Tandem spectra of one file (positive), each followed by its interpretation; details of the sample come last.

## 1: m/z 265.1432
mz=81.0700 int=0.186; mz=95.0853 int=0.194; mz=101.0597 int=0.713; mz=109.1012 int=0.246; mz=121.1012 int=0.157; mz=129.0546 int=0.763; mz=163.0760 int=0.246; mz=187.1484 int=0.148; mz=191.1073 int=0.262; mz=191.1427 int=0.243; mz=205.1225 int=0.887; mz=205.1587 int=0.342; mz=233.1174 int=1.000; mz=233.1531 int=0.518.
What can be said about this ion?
Likely formula C15H20O4 ([M+H]+, ion C15H21O4+). Confidence 0.99. RT 10.1 min.
Annotated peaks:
81.0700 C6H9+ loss of C9H12O4
95.0853 C7H11+ loss of C8H10O4
101.0597 C5H9O2+ loss of C10H12O2
109.1012 C8H13+ loss of C7H8O4
121.1012 C9H13+ loss of C6H8O4
129.0546 C6H9O3+ loss of C9H12O
163.0760 C10H11O2+ loss of C5H10O2
187.1484 C14H19+ loss of CH2O4
191.1073 C12H15O2+ loss of C3H6O2
191.1427 C13H19O+ loss of C2H2O3
205.1225 C13H17O2+ loss of C2H4O2
233.1174 C14H17O3+ loss of CH4O

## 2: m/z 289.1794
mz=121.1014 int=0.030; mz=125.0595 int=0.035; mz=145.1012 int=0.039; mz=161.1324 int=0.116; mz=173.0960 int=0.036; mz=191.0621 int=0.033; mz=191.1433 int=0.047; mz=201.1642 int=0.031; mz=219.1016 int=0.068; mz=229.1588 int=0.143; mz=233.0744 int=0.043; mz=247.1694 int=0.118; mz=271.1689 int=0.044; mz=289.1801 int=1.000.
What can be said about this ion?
Composition C18H25O3+; not identified further. Confidence 1.00. RT 10.5 min.
Annotated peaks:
121.1014 C9H13+ loss of C9H12O3
125.0595 C7H9O2+ loss of C11H16O
145.1012 C11H13+ loss of C7H12O3
161.1324 C12H17+ loss of C6H8O3
173.0960 C12H13O+ loss of C6H12O2
191.1433 C13H19O+ loss of C5H6O2
201.1642 C15H21+ loss of C3H4O3
219.1016 C13H15O3+ loss of C5H10
229.1588 C16H21O+ loss of C2H4O2
247.1694 C16H23O2+ loss of C2H2O
271.1689 C18H23O2+ loss of H2O
289.1801 C18H25O3+ precursor

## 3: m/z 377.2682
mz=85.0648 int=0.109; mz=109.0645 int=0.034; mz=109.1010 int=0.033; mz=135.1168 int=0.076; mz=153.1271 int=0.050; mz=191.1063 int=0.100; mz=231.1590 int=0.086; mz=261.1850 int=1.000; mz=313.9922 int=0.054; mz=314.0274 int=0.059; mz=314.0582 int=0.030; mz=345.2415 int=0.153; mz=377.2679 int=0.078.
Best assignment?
Composition C23H37O4+; not identified further. Confidence 0.99. RT 11.1 min.
Annotated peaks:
85.0648 C5H9O+
135.1168 C10H15+
153.1271 C10H17O+
191.1063 C12H15O2+ loss of C11H22O2
231.1590 C12H23O4+ loss of C11H14
261.1850 C17H25O2+ loss of C6H12O2
345.2415 C22H33O3+ loss of CH4O
377.2679 C23H37O4+ precursor

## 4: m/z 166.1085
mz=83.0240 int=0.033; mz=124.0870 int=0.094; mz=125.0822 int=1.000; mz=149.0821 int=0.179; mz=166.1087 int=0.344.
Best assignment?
Composition C7H12N5+; not identified further. Confidence 1.00. RT 11.2 min.
Annotated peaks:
124.0870 C6H10N3+ loss of CH2N2
125.0822 C5H9N4+ loss of C2H3N
149.0821 C7H9N4+ loss of NH3
166.1087 C7H12N5+ precursor

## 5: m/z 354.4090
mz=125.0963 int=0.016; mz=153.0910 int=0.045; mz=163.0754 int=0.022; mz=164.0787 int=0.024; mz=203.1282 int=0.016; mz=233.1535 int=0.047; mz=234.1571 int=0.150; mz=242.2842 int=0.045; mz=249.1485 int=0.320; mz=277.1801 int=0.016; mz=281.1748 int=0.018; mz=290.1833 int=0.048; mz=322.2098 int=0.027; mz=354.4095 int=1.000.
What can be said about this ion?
Unknown. RT 10.6 min.

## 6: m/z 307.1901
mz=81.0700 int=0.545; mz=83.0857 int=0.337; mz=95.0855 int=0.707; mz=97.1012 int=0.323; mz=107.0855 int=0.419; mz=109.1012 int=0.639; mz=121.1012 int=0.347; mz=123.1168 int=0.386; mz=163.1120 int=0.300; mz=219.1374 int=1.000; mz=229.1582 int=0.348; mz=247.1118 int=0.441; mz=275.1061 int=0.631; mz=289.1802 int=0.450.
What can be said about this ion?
Composition C18H27O4+; not identified further. Confidence 0.97. RT 10.3 min.
Annotated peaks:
81.0700 C6H9+
83.0857 C6H11+
95.0855 C7H11+
97.1012 C7H13+
107.0855 C8H11+
109.1012 C8H13+ loss of C10H14O4
121.1012 C9H13+ loss of C9H14O4
123.1168 C9H15+ loss of C9H12O4
163.1120 C11H15O+ loss of C7H12O3
219.1374 C14H19O2+ loss of C4H8O2
229.1582 C16H21O+ loss of C2H6O3
289.1802 C18H25O3+ loss of H2O

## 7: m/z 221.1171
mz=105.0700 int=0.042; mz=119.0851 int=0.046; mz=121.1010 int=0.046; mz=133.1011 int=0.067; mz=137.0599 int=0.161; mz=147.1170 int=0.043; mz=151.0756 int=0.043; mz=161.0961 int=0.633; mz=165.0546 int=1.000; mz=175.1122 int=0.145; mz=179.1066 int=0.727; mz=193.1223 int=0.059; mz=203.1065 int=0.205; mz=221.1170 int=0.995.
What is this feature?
Composition C13H17O3+; not identified further. Confidence 1.00. RT 10.3 min.
Annotated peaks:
105.0700 C8H9+ loss of C5H8O3
119.0851 C9H11+ loss of C4H6O3
121.1010 C9H13+ loss of C4H4O3
133.1011 C10H13+ loss of C3H4O3
137.0599 C8H9O2+ loss of C5H8O
147.1170 C11H15+ loss of C2H2O3
151.0756 C9H11O2+ loss of C4H6O
161.0961 C11H13O+ loss of C2H4O2
165.0546 C9H9O3+ loss of C4H8
175.1122 C12H15O+ loss of CH2O2
179.1066 C11H15O2+ loss of C2H2O
193.1223 C12H17O2+ loss of CO
203.1065 C13H15O2+ loss of H2O
221.1170 C13H17O3+ precursor

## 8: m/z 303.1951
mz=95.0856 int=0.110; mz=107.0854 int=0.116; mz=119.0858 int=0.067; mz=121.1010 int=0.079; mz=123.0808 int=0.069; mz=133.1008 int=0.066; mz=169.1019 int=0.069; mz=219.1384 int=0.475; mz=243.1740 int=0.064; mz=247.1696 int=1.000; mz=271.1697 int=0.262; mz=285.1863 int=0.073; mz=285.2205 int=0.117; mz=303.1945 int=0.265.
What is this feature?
Composition C19H27O3+; not identified further. May be an in-source fragment. Confidence 0.99. RT 10.6 min.
Annotated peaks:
95.0856 C7H11+
107.0854 C8H11+ loss of C11H16O3
119.0858 C9H11+ loss of C10H16O3
121.1010 C9H13+ loss of C10H14O3
123.0808 C8H11O+ loss of C11H16O2
133.1008 C10H13+ loss of C9H14O3
169.1019 C13H13+ loss of C6H14O3
219.1384 C14H19O2+ loss of C5H8O
243.1740 C17H23O+ loss of C2H4O2
247.1696 C16H23O2+ loss of C3H4O
271.1697 C18H23O2+ loss of CH4O
303.1945 C19H27O3+ precursor

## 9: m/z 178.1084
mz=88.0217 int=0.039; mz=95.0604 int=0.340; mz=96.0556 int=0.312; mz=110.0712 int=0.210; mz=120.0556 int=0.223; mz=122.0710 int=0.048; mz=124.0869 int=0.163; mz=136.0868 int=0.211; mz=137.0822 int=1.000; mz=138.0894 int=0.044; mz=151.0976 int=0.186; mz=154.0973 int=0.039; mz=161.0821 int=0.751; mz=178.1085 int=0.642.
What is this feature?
Composition C8H12N5+; not identified further. Confidence 1.00. RT 11.1 min.
Annotated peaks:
95.0604 C5H7N2+ loss of C3H5N3
96.0556 C4H6N3+ loss of C4H6N2
110.0712 C5H8N3+ loss of C3H4N2
120.0556 C6H6N3+ loss of C2H6N2
122.0710 C6H8N3+ loss of C2H4N2
124.0869 C6H10N3+ loss of C2H2N2
136.0868 C7H10N3+ loss of CH2N2
137.0822 C6H9N4+ loss of C2H3N
151.0976 C7H11N4+ loss of HCN
161.0821 C8H9N4+ loss of NH3
178.1085 C8H12N5+ precursor

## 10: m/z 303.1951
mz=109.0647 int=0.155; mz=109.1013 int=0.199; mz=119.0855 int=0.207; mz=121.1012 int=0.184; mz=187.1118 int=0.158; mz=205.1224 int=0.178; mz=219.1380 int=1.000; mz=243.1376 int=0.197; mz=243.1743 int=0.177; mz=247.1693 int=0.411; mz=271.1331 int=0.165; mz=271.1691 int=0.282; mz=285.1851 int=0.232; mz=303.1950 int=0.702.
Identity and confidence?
Composition C19H27O3+; not identified further. Confidence 1.00. RT 10.2 min.
Annotated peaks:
109.0647 C7H9O+ loss of C12H18O2
109.1013 C8H13+ loss of C11H14O3
119.0855 C9H11+ loss of C10H16O3
121.1012 C9H13+ loss of C10H14O3
187.1118 C13H15O+ loss of C6H12O2
205.1224 C13H17O2+ loss of C6H10O
219.1380 C14H19O2+ loss of C5H8O
243.1376 C16H19O2+ loss of C3H8O
243.1743 C17H23O+ loss of C2H4O2
247.1693 C16H23O2+ loss of C3H4O
271.1691 C18H23O2+ loss of CH4O
285.1851 C19H25O2+ loss of H2O
303.1950 C19H27O3+ precursor

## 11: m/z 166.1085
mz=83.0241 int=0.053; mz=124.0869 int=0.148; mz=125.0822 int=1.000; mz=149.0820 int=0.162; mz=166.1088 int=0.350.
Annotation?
Composition C7H12N5+; not identified further. Confidence 1.00. RT 10.9 min.
Annotated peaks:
124.0869 C6H10N3+ loss of CH2N2
125.0822 C5H9N4+ loss of C2H3N
149.0820 C7H9N4+ loss of NH3
166.1088 C7H12N5+ precursor

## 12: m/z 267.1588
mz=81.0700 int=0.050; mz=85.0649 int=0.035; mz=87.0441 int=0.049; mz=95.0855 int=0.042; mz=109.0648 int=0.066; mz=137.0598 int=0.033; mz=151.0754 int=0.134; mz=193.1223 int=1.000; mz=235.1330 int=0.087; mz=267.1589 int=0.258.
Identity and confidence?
Composition C15H23O4+; not identified further. Confidence 1.00. RT 10.1 min.
Annotated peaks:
81.0700 C6H9+ loss of C9H14O4
87.0441 C4H7O2+ loss of C11H16O2
95.0855 C7H11+ loss of C8H12O4
109.0648 C7H9O+ loss of C8H14O3
151.0754 C9H11O2+ loss of C6H12O2
193.1223 C12H17O2+ loss of C3H6O2
235.1330 C14H19O3+ loss of CH4O
267.1589 C15H23O4+ precursor

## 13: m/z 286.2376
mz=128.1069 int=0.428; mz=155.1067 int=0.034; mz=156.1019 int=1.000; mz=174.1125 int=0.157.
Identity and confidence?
Likely formula C16H31NO3 ([M+H]+, ion C16H32NO3+). Confidence 0.71. RT 10.1 min.
Annotated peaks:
128.1069 C7H14NO+ loss of C9H18O2
156.1019 C8H14NO2+ loss of C8H18O
174.1125 C8H16NO3+ loss of C8H16

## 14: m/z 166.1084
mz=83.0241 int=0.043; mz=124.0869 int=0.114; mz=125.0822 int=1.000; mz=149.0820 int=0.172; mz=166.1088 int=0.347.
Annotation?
Composition C7H12N5+; not identified further. Confidence 1.00. RT 11.3 min.
Annotated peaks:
124.0869 C6H10N3+ loss of CH2N2
125.0822 C5H9N4+ loss of C2H3N
149.0820 C7H9N4+ loss of NH3
166.1088 C7H12N5+ precursor

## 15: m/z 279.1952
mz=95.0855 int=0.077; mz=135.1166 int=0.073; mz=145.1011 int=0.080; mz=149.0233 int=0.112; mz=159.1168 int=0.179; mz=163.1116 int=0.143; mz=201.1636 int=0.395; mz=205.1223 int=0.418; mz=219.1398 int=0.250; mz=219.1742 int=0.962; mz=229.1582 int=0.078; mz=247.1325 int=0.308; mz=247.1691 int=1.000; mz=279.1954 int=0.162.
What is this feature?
Composition C17H27O3+; not identified further. Confidence 1.00. RT 10.1 min.
Annotated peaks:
95.0855 C7H11+ loss of C10H16O3
135.1166 C10H15+ loss of C7H12O3
145.1011 C11H13+ loss of C6H14O3
159.1168 C12H15+ loss of C5H12O3
163.1116 C11H15O+ loss of C6H12O2
201.1636 C15H21+ loss of C2H6O3
205.1223 C13H17O2+ loss of C4H10O
219.1742 C15H23O+ loss of C2H4O2
229.1582 C16H21O+ loss of CH6O2
247.1691 C16H23O2+ loss of CH4O
279.1954 C17H27O3+ precursor

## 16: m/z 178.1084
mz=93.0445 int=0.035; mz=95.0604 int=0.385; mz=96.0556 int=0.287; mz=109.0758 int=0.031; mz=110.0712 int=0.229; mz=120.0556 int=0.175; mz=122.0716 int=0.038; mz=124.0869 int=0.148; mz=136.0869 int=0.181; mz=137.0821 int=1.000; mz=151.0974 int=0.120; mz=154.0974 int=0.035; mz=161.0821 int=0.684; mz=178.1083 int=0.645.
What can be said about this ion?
Composition C8H12N5+; not identified further. Confidence 1.00. RT 11.3 min.
Annotated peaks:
95.0604 C5H7N2+ loss of C3H5N3
96.0556 C4H6N3+ loss of C4H6N2
110.0712 C5H8N3+ loss of C3H4N2
120.0556 C6H6N3+ loss of C2H6N2
124.0869 C6H10N3+ loss of C2H2N2
136.0869 C7H10N3+ loss of CH2N2
137.0821 C6H9N4+ loss of C2H3N
151.0974 C7H11N4+ loss of HCN
161.0821 C8H9N4+ loss of NH3
178.1083 C8H12N5+ precursor

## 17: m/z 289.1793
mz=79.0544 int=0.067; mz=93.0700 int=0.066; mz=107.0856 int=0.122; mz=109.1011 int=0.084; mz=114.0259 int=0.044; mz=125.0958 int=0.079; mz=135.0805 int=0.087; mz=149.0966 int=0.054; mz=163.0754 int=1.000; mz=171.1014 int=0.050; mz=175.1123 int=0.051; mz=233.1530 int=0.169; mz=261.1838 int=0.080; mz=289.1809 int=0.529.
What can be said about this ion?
Composition C18H25O3+; not identified further. Confidence 0.98. RT 10.7 min.
Annotated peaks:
79.0544 C6H7+
93.0700 C7H9+ loss of C11H16O3
107.0856 C8H11+ loss of C10H14O3
109.1011 C8H13+ loss of C10H12O3
125.0958 C8H13O+ loss of C10H12O2
135.0805 C9H11O+ loss of C9H14O2
149.0966 C10H13O+ loss of C8H12O2
163.0754 C10H11O2+ loss of C8H14O
171.1014 C9H15O3+ loss of C9H10
175.1123 C12H15O+ loss of C6H10O2
233.1530 C15H21O2+ loss of C3H4O
289.1809 C18H25O3+ precursor

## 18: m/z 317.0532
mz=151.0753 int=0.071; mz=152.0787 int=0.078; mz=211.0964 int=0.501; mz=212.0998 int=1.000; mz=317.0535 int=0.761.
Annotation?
Unassigned. RT 10.3 min.

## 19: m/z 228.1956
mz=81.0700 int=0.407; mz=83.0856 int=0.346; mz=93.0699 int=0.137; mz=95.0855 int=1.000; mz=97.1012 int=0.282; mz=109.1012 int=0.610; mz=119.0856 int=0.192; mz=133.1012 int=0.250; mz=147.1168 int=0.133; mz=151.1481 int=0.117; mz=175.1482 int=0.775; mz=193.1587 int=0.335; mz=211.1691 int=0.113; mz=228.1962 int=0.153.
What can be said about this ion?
Composition C13H26NO2+; not identified further. Confidence 1.00. RT 11.2 min.
Annotated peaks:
81.0700 C6H9+ loss of C7H17NO2
83.0856 C6H11+ loss of C7H15NO2
93.0699 C7H9+ loss of C6H17NO2
95.0855 C7H11+ loss of C6H15NO2
97.1012 C7H13+ loss of C6H13NO2
109.1012 C8H13+ loss of C5H13NO2
119.0856 C9H11+ loss of C4H15NO2
133.1012 C10H13+ loss of C3H13NO2
147.1168 C11H15+ loss of C2H11NO2
151.1481 C11H19+ loss of C2H7NO2
175.1482 C13H19+ loss of 2 H2O + NH3
193.1587 C13H21O+ loss of H2O + NH3
211.1691 C13H23O2+ loss of NH3
228.1962 C13H26NO2+ precursor

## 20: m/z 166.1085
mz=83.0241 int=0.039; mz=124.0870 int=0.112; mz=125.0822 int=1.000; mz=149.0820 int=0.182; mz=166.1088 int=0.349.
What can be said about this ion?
Composition C7H12N5+; not identified further. Confidence 1.00. RT 11.1 min.
Annotated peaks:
124.0870 C6H10N3+ loss of CH2N2
125.0822 C5H9N4+ loss of C2H3N
149.0820 C7H9N4+ loss of NH3
166.1088 C7H12N5+ precursor

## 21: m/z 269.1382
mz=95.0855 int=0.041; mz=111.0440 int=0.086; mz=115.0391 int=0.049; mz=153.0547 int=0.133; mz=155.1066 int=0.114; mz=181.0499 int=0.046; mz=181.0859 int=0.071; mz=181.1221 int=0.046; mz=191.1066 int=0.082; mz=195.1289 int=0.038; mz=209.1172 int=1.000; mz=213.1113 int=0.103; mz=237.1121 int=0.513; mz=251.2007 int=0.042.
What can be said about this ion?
Composition C14H21O5+; not identified further. Confidence 1.00. RT 10.0 min.
Annotated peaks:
95.0855 C7H11+ loss of C7H10O5
111.0440 C6H7O2+ loss of C8H14O3
115.0391 C5H7O3+ loss of C9H14O2
153.0547 C8H9O3+ loss of C6H12O2
155.1066 C9H15O2+ loss of C5H6O3
181.0499 C9H9O4+ loss of C5H12O
181.0859 C10H13O3+ loss of C4H8O2
181.1221 C11H17O2+ loss of C3H4O3
191.1066 C12H15O2+ loss of C2H6O3
209.1172 C12H17O3+ loss of C2H4O2
213.1113 C11H17O4+ loss of C3H4O
237.1121 C13H17O4+ loss of CH4O

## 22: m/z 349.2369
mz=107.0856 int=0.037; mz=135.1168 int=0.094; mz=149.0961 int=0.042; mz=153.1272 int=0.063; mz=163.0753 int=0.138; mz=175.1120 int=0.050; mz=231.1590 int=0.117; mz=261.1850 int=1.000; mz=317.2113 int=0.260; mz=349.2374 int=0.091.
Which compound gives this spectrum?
Likely formula C21H32O4 ([M+H]+, ion C21H33O4+). Confidence 0.88. RT 11.0 min.
Annotated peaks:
135.1168 C10H15+
149.0961 C10H13O+
153.1272 C10H17O+ loss of C11H16O3
163.0753 C10H11O2+ loss of C11H22O2
175.1120 C12H15O+ loss of C9H18O3
231.1590 C12H23O4+ loss of C9H10
261.1850 C17H25O2+ loss of C4H8O2
317.2113 C20H29O3+ loss of CH4O
349.2374 C21H33O4+ precursor

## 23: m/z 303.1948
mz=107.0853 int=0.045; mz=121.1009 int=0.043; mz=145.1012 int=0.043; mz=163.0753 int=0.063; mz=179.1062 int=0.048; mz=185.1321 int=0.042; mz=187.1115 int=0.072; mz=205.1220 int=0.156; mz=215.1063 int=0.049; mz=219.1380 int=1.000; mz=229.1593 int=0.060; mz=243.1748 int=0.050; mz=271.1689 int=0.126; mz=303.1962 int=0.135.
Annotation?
Composition C19H27O3+; not identified further. May be an in-source fragment. Confidence 1.00. RT 10.7 min.
Annotated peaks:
107.0853 C8H11+ loss of C11H16O3
121.1009 C9H13+ loss of C10H14O3
145.1012 C11H13+ loss of C8H14O3
163.0753 C10H11O2+ loss of C9H16O
179.1062 C11H15O2+ loss of C8H12O
185.1321 C14H17+ loss of C5H10O3
187.1115 C13H15O+ loss of C6H12O2
205.1220 C13H17O2+ loss of C6H10O
215.1063 C14H15O2+ loss of C5H12O
219.1380 C14H19O2+ loss of C5H8O
229.1593 C16H21O+ loss of C3H6O2
243.1748 C17H23O+ loss of C2H4O2
271.1689 C18H23O2+ loss of CH4O
303.1962 C19H27O3+ precursor

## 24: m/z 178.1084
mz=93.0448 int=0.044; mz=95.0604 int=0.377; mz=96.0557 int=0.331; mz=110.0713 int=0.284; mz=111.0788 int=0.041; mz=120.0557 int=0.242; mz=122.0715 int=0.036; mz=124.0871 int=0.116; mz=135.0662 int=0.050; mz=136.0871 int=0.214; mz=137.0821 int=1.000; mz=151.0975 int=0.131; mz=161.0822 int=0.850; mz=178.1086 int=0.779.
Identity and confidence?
Composition C8H12N5+; not identified further. Confidence 1.00. RT 11.2 min.
Annotated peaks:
93.0448 C5H5N2+ loss of C3H7N3
95.0604 C5H7N2+ loss of C3H5N3
96.0557 C4H6N3+ loss of C4H6N2
110.0713 C5H8N3+ loss of C3H4N2
120.0557 C6H6N3+ loss of C2H6N2
124.0871 C6H10N3+ loss of C2H2N2
135.0662 C6H7N4+ loss of C2H5N
136.0871 C7H10N3+ loss of CH2N2
137.0821 C6H9N4+ loss of C2H3N
151.0975 C7H11N4+ loss of HCN
161.0822 C8H9N4+ loss of NH3
178.1086 C8H12N5+ precursor

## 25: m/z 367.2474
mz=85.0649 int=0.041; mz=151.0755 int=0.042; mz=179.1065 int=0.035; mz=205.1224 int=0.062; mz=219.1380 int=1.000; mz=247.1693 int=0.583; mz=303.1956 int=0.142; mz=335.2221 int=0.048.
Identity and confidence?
Tentative composition C21H35O5+. Confidence 0.72. RT 10.6 min.
Annotated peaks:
85.0649 C5H9O+
151.0755 C9H11O2+
205.1224 C13H17O2+ loss of C8H18O3
219.1380 C14H19O2+ loss of C7H16O3
247.1693 C16H23O2+ loss of C5H12O3
303.1956 C19H27O3+ loss of C2H8O2
335.2221 C20H31O4+ loss of CH4O

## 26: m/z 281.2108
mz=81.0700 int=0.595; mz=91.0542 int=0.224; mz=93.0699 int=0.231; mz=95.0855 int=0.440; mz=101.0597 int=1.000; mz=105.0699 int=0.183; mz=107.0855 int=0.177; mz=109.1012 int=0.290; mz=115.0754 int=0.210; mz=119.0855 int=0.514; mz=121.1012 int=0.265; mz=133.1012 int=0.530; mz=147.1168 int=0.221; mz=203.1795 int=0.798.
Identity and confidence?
Composition C17H29O3+; not identified further. Confidence 1.00. RT 10.6 min.
Annotated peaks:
81.0700 C6H9+
91.0542 C7H7+ loss of C10H22O3
93.0699 C7H9+ loss of C10H20O3
95.0855 C7H11+ loss of C10H18O3
101.0597 C5H9O2+ loss of C12H20O
105.0699 C8H9+ loss of C9H20O3
107.0855 C8H11+ loss of C9H18O3
109.1012 C8H13+ loss of C9H16O3
115.0754 C6H11O2+ loss of C11H18O
119.0855 C9H11+ loss of C8H18O3
121.1012 C9H13+ loss of C8H16O3
133.1012 C10H13+ loss of C7H16O3
147.1168 C11H15+ loss of C6H14O3
203.1795 C15H23+ loss of C2H6O3

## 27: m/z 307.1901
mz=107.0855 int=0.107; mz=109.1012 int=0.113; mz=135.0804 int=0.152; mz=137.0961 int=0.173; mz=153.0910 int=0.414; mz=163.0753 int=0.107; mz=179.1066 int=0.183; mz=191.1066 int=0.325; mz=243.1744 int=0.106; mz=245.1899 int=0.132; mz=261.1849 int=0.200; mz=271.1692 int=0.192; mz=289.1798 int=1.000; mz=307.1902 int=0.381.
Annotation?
Composition C18H27O4+; not identified further. Confidence 1.00. RT 10.1 min.
Annotated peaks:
107.0855 C8H11+
109.1012 C8H13+ loss of C10H14O4
135.0804 C9H11O+ loss of C9H16O3
137.0961 C9H13O+ loss of C9H14O3
153.0910 C9H13O2+ loss of C9H14O2
163.0753 C10H11O2+ loss of C8H16O2
179.1066 C11H15O2+ loss of C7H12O2
191.1066 C12H15O2+ loss of C6H12O2
243.1744 C17H23O+ loss of CH2O2 + H2O
245.1899 C17H25O+ loss of CH2O3
261.1849 C17H25O2+ loss of CH2O2
271.1692 C18H23O2+ loss of 2 H2O
289.1798 C18H25O3+ loss of H2O
307.1902 C18H27O4+ precursor

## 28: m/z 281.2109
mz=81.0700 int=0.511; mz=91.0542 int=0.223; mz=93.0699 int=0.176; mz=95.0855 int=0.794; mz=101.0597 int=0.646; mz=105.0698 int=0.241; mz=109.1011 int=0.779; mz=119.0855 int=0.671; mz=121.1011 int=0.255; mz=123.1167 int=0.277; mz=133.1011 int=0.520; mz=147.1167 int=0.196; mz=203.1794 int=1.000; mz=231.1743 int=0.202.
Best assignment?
Composition C17H29O3+; not identified further. Confidence 1.00. RT 10.5 min.
Annotated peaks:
81.0700 C6H9+
91.0542 C7H7+ loss of C10H22O3
93.0699 C7H9+ loss of C10H20O3
95.0855 C7H11+ loss of C10H18O3
101.0597 C5H9O2+ loss of C12H20O
105.0698 C8H9+ loss of C9H20O3
109.1011 C8H13+ loss of C9H16O3
119.0855 C9H11+ loss of C8H18O3
121.1011 C9H13+ loss of C8H16O3
123.1167 C9H15+ loss of C8H14O3
133.1011 C10H13+ loss of C7H16O3
147.1167 C11H15+ loss of C6H14O3
203.1794 C15H23+ loss of C2H6O3
231.1743 C16H23O+ loss of CH6O2

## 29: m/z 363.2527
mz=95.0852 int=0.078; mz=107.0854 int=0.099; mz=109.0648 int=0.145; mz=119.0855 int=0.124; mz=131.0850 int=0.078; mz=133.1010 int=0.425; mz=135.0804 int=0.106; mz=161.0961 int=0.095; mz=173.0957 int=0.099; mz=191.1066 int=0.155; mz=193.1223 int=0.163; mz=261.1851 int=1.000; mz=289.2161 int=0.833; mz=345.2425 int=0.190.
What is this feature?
Composition C22H35O4+; not identified further. Confidence 0.99. RT 10.6 min.
Annotated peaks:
95.0852 C7H11+
107.0854 C8H11+
109.0648 C7H9O+
119.0855 C9H11+
131.0850 C10H11+
133.1010 C10H13+
135.0804 C9H11O+
161.0961 C11H13O+
173.0957 C12H13O+ loss of C10H22O3
191.1066 C12H15O2+ loss of C10H20O2
193.1223 C12H17O2+ loss of C10H18O2
261.1851 C17H25O2+ loss of C5H10O2
289.2161 C19H29O2+ loss of C3H6O2
345.2425 C22H33O3+ loss of H2O

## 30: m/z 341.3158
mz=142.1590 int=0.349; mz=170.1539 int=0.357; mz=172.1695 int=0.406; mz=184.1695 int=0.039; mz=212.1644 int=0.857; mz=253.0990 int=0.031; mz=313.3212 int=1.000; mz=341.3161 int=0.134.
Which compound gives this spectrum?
Likely formula C20H40N2O2 ([M+H]+, ion C20H41N2O2+). Confidence 0.99. RT 10.5 min.
Annotated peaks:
142.1590 C9H20N+ loss of C11H21NO2
170.1539 C10H20NO+ loss of C10H21NO
172.1695 C10H22NO+ loss of C10H19NO
212.1644 C12H22NO2+ loss of C8H19N
313.3212 C19H41N2O+ loss of CO
341.3161 C20H41N2O2+ precursor

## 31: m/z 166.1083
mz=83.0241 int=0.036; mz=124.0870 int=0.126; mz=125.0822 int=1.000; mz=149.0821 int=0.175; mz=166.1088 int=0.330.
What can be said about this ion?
Composition C7H12N5+; not identified further. Confidence 1.00. RT 11.0 min.
Annotated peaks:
124.0870 C6H10N3+ loss of CH2N2
125.0822 C5H9N4+ loss of C2H3N
149.0821 C7H9N4+ loss of NH3
166.1088 C7H12N5+ precursor

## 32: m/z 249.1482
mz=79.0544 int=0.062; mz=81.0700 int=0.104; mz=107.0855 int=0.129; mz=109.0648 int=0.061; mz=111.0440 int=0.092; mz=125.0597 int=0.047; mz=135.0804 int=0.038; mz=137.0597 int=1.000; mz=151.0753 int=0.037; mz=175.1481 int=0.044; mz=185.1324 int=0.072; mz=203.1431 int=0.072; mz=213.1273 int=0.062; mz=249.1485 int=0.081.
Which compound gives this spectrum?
Composition C15H21O3+; not identified further. Confidence 1.00. RT 10.2 min.
Annotated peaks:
79.0544 C6H7+ loss of C9H14O3
81.0700 C6H9+ loss of C9H12O3
107.0855 C8H11+ loss of C7H10O3
109.0648 C7H9O+ loss of C8H12O2
111.0440 C6H7O2+ loss of C9H14O
125.0597 C7H9O2+ loss of C8H12O
137.0597 C8H9O2+ loss of C7H12O
175.1481 C13H19+ loss of C2H2O3
185.1324 C14H17+ loss of CH2O2 + H2O
203.1431 C14H19O+ loss of CH2O2
213.1273 C15H17O+ loss of 2 H2O
249.1485 C15H21O3+ precursor

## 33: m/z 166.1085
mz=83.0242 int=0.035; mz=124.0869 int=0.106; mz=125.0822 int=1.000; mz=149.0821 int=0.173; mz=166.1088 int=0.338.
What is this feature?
Composition C7H12N5+; not identified further. Confidence 1.00. RT 11.2 min.
Annotated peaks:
124.0869 C6H10N3+ loss of CH2N2
125.0822 C5H9N4+ loss of C2H3N
149.0821 C7H9N4+ loss of NH3
166.1088 C7H12N5+ precursor

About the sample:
Source given for the study: Ocean Environmental Samples
Acquired on: Q Exactive
Method: Q Exactive LC-MS
Data set: 220420 PlumesBlooms EnvMetabOrbi
